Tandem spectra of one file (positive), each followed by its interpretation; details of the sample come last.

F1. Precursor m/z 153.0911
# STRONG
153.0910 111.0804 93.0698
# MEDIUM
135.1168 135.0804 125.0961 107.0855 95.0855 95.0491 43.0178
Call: Composition C9H13O2+; not identified further. RT 9.2 min.
Peak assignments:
- 153.0910 = C9H13O2+ (precursor)
- 135.0804 = C9H11O+
- 111.0804 = C7H11O+
- 107.0855 = C8H11+
- 95.0855 = C7H11+
- 95.0491 = C6H7O+
- 93.0698 = C7H9+
- 43.0178 = C2H3O+

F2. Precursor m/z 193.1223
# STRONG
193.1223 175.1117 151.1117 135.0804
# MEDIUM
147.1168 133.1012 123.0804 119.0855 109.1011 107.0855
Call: Composition C12H17O2+; not identified further. RT 9.2 min.
Peak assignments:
- 193.1223 = C12H17O2+ (precursor)
- 175.1117 = C12H15O+
- 151.1117 = C10H15O+
- 147.1168 = C11H15+
- 135.0804 = C9H11O+
- 133.1012 = C10H13+
- 119.0855 = C9H11+
- 109.1011 = C8H13+
- 107.0855 = C8H11+

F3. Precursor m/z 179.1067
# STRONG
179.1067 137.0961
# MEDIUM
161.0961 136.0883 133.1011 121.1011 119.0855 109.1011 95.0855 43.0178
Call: Composition C11H15O2+; not identified further. RT 9.2 min.
Peak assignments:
- 179.1067 = C11H15O2+ (precursor)
- 161.0961 = C11H13O+
- 136.0883 = C9H12O+•
- 133.1011 = C10H13+
- 119.0855 = C9H11+
- 109.1011 = C8H13+
- 95.0855 = C7H11+
- 43.0178 = C2H3O+

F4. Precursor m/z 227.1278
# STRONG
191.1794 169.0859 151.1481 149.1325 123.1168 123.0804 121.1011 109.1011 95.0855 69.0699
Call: Likely formula C12H18O4 ([M+H]+, ion C12H19O4+). RT 9.2 min.
Peak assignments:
- 169.0859 = C9H13O3+
- 149.1325 = C11H17+
- 109.1011 = C8H13+
- 95.0855 = C7H11+
- 69.0699 = C5H9+

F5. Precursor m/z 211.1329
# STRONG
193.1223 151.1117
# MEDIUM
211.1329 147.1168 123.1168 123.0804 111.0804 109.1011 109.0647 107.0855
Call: Likely formula C12H18O3 ([M+H]+, ion C12H19O3+). RT 9.2 min.
Peak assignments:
- 211.1329 = C12H19O3+ (precursor)
- 193.1223 = C12H17O2+
- 151.1117 = C10H15O+
- 147.1168 = C11H15+
- 111.0804 = C7H11O+
- 109.1011 = C8H13+
- 109.0647 = C7H9O+
- 107.0855 = C8H11+

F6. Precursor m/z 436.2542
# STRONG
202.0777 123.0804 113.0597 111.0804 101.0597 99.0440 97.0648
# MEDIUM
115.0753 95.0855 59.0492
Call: Likely formula C20H34O9 ([M+NH4]+, ion C20H38NO9+). RT 9.2 min.
Peak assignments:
- 115.0753 = C6H11O2+
- 113.0597 = C6H9O2+
- 111.0804 = C7H11O+
- 101.0597 = C5H9O2+
- 99.0440 = C5H7O2+
- 97.0648 = C6H9O+
- 95.0855 = C7H11+
- 59.0492 = C3H7O+

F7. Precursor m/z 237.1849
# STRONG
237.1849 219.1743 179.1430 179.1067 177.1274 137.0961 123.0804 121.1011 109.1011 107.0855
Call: Composition C15H25O2+; not identified further. RT 9.2 min.
Peak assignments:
- 237.1849 = C15H25O2+ (precursor)
- 219.1743 = C15H23O+
- 179.1430 = C12H19O+
- 179.1067 = C11H15O2+
- 177.1274 = C12H17O+
- 109.1011 = C8H13+
- 107.0855 = C8H11+

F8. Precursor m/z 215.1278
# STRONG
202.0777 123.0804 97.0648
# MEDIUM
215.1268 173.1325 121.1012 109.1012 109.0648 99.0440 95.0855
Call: Likely formula C11H18O4 ([M+H]+, ion C11H19O4+). RT 9.2 min.
Peak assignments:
- 215.1268 = C11H19O4+ (precursor)
- 109.1012 = C8H13+
- 109.0648 = C7H9O+
- 99.0440 = C5H7O2+
- 97.0648 = C6H9O+
- 95.0855 = C7H11+

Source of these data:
Acquired on: Orbitrap Exploris 120
Study design: Interlaboratory LC-MS comparison of marine dissolved organic matter and algal extracts. Samples include an algal extract, a marine DOM sample, and mixtures of the two at different ratios, measured in triplicate with blanks and QC.
Method: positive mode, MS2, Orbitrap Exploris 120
Run type: blank
Data set: DOM Interlab LCMS Study - Lab 19
